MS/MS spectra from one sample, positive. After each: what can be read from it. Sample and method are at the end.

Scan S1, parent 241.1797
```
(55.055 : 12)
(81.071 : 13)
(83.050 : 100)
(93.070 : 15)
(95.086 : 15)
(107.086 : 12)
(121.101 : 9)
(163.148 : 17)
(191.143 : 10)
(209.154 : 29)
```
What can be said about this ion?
Likely formula C14H24O3 ([M+H]+, ion C14H25O3+). CE 27.5.
Peak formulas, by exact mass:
209.154: C13H21O2+
191.143: C13H19O+
163.148: C12H19+
121.101: C9H13+
107.086: C8H11+
95.086: C7H11+
93.070: C7H9+
83.050: C5H7O+
81.071: C6H9+
55.055: C4H7+

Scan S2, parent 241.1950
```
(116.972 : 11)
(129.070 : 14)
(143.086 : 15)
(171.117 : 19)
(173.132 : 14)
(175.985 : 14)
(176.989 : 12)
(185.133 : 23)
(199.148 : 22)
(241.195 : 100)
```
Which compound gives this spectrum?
Composition C18H25+; not identified further. CE 27.5.
Peak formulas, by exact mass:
241.195: precursor
199.148: C15H19+
185.133: C14H17+
173.132: C13H17+
171.117: C13H15+
143.086: C11H11+
129.070: C10H9+

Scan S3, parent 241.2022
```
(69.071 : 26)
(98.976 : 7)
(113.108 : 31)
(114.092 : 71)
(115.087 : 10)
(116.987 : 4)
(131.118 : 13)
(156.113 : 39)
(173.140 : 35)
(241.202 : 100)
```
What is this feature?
Likely formula C12H24N4O ([M+H]+, ion C12H25N4O+). Class: Carboxylic acids and derivatives. CE 27.5.
Ranked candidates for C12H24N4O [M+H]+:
CC(=O)NCCCCNC(N)=NCC=C(C)C 0.29
CC(=O)NCCCCN(CC=C(C)C)C(=N)N 0.24
not listed 0.47
Peak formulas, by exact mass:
241.202: precursor
173.140: C7H17N4O+
156.113: C7H14N3O+
131.118: C6H15N2O+
115.087: C5H11N2O+
114.092: C6H12NO+
113.108: C6H13N2+
69.071: C5H9+

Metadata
Study organism: Astragalus membranaceus
Mass spectrometer: Q Exactive
Project: Reference metabolome of Astragalus membranaceus, several tissues, redundant spectra removed
